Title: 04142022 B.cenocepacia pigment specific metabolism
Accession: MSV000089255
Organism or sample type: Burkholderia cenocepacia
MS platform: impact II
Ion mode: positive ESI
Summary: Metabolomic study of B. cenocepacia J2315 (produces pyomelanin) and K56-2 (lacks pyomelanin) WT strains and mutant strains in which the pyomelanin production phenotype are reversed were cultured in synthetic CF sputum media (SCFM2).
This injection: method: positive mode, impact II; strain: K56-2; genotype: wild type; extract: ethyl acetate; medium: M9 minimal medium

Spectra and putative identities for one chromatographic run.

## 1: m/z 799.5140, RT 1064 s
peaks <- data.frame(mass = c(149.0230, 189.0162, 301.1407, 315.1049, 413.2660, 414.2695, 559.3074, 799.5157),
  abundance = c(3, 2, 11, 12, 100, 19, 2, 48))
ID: Likely formula C41H76O13 ([M+Na]+, ion C41H76NaO13+). This ion alone may not settle the call. Estimated probability 0.91.

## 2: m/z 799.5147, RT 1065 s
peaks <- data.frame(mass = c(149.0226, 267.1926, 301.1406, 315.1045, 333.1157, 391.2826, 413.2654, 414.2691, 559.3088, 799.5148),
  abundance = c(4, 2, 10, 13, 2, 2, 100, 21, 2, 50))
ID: Likely formula C41H76O13 ([M+Na]+, ion C41H76NaO13+). This ion alone may not settle the call. Estimated probability 0.92.

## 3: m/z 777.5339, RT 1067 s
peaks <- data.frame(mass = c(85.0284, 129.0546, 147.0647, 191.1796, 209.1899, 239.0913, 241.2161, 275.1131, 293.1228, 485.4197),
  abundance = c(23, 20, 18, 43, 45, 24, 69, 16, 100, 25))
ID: Likely formula C41H76O13 ([M+H]+, ion C41H77O13+). Estimated probability 0.98.

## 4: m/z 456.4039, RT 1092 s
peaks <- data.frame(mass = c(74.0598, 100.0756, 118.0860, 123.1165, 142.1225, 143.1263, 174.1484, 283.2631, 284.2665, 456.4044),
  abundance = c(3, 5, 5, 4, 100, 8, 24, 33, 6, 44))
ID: Assigned ions: 283.2631 C18H35O2+, 174.1484 C9H20NO2+, 142.1225 C8H16NO+. Best ion formula, uncertain: C27H54NO4+. Estimated probability 0.62.

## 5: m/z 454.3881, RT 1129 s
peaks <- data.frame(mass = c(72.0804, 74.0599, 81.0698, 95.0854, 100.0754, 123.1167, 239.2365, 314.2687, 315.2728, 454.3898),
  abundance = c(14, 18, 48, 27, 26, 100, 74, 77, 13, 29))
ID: Ion formula C27H52NO4+; adduct and structure open. Estimated probability 0.96.

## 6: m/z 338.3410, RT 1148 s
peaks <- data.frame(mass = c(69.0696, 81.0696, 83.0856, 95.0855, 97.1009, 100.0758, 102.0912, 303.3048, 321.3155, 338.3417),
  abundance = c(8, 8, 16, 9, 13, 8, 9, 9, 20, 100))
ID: [M+H]+ of FA 22:1 amide, C22H43NO. Estimated probability 0.92.

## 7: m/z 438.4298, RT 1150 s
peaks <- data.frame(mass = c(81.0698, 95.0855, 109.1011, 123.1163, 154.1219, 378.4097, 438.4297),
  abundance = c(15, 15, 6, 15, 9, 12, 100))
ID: Peaks explained: 95.0855 C7H11+, 81.0698 C6H9+. Best ion formula, uncertain: C28H56NO2+. Estimated probability 0.69.

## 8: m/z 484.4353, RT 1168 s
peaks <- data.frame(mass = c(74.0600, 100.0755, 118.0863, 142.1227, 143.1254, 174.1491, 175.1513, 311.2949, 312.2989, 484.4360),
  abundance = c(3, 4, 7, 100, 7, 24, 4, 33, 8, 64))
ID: Peaks explained: 311.2949 C20H39O2+, 174.1491 C9H20NO2+, 142.1227 C8H16NO+, 118.0863 C5H12NO2+. Best ion formula, uncertain: C29H58NO4+. Class: Fatty Acyls. Estimated probability 0.82.

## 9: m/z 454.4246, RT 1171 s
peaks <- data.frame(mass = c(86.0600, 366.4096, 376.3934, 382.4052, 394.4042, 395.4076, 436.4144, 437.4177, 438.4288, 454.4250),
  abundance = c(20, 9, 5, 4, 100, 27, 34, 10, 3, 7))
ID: Likely formula C28H55NO3 ([M+H]+, ion C28H56NO3+). Estimated probability 0.89.
Possible structures for C28H55NO3 [M+H]+ (probability): CCCCCCCCCCCCCCCCCCCCCCCC(=O)C(CO)NC(C)=O (in silico) 0.12; something else 0.88

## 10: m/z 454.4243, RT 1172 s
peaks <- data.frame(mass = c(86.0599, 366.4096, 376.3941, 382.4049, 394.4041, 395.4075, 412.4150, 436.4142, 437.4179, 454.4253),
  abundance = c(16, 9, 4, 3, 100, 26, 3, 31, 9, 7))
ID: Likely formula C28H55NO3 ([M+H]+, ion C28H56NO3+). Estimated probability 0.89.
Possible structures for C28H55NO3 [M+H]+ (probability): CCCCCCCCCCCCCCCCCCCCCCCC(=O)C(CO)NC(C)=O (in silico) 0.12; something else 0.88

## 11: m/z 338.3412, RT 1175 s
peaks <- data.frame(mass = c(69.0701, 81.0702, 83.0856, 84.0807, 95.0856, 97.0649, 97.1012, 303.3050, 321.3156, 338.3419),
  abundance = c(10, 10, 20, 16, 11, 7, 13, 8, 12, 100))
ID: Level 3: C22H43NO | [M+H]+ | FA 22:1 amide or isomer. Double-bond position and branching are not determined. (fatty acid amide)

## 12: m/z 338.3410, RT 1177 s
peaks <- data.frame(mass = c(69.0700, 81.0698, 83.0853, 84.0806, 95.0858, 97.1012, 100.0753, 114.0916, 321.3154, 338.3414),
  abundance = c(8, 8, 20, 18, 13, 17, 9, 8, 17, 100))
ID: Fragment formulas: 321.3154 C22H41O+, 97.1012 C7H13+, 83.0853 C6H11+. C22H43NO, [M+H]+: FA 22:1 amide or an isomer (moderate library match). (fatty acid amide)

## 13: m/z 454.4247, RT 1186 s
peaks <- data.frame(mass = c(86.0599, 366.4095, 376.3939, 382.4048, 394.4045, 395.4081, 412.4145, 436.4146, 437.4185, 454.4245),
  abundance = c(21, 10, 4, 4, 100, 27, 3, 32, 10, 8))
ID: Assigned ions: 436.4146 C28H54NO2+, 394.4045 C26H52NO+. Likely formula C28H55NO3 ([M+H]+, ion C28H56NO3+). Estimated probability 0.89.
Possible structures for C28H55NO3 [M+H]+ (probability): CCCCCCCCCCCCCCCCCCCCCCCC(=O)C(CO)NC(C)=O (in silico) 0.12; something else 0.88

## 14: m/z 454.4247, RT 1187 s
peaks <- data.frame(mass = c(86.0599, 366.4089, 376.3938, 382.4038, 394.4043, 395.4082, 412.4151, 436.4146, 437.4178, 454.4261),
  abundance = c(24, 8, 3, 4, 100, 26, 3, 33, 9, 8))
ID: Peaks explained: 436.4146 C28H54NO2+, 394.4043 C26H52NO+, 86.0599 C4H8NO+. Likely formula C28H55NO3 ([M+H]+, ion C28H56NO3+). Estimated probability 0.89.
Possible structures for C28H55NO3 [M+H]+ (probability): CCCCCCCCCCCCCCCCCCCCCCCC(=O)C(CO)NC(C)=O (in silico) 0.12; something else 0.88

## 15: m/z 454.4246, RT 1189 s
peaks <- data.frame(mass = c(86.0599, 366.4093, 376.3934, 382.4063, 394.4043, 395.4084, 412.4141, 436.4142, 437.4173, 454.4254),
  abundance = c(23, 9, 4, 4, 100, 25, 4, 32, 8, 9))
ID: Assigned ions: 436.4142 C28H54NO2+, 394.4043 C26H52NO+, 366.4093 C25H52N+, 86.0599 C4H8NO+. Likely formula C28H55NO3 ([M+H]+, ion C28H56NO3+). Estimated probability 0.89.
Possible structures for C28H55NO3 [M+H]+ (probability): CCCCCCCCCCCCCCCCCCCCCCCC(=O)C(CO)NC(C)=O (in silico) 0.12; something else 0.88

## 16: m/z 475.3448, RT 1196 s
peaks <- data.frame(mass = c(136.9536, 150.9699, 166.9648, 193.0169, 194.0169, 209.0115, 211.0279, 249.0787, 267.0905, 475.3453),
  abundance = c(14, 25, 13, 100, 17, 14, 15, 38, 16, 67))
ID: Unassigned.

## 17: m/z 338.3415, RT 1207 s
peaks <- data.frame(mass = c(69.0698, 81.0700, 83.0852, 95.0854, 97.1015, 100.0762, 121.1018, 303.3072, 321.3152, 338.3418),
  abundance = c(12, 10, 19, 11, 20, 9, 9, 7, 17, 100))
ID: Losses: H3N (ammonia) to 321.3152. C22H43NO, [M+H]+: FA 22:1 amide or an isomer (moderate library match). Class: fatty acid amide.

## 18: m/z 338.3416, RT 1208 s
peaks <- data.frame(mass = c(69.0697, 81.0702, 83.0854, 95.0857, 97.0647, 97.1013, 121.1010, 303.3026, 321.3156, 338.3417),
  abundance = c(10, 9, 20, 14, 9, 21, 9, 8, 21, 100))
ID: [M+H]+ of C22H43NO. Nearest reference: FA 22:1 amide; the fit is partial. (fatty acid amide)

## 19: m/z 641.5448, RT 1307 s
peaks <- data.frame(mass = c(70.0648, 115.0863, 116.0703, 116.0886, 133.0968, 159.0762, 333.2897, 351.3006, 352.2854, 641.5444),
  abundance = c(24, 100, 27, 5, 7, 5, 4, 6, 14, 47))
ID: Likely formula C37H72N2O6 ([M+H]+, ion C37H73N2O6+). Class: Carboxylic acids and derivatives. Estimated probability 0.93.
Possible structures for C37H72N2O6 [M+H]+ (probability): CCCCCCCCCCCCCC(O)CC(=O)OC(CCCCCCCCCCCCC)CC(=O)NC(CCCN)C(=O)O (in silico) 0.12; CC(C)CCCCCCCCCCC(O)CC(=O)OC(CCCCCCCCCCC(C)C)CC(=O)NC(CCCN)C(=O)O (in silico) 0.05; something else 0.83
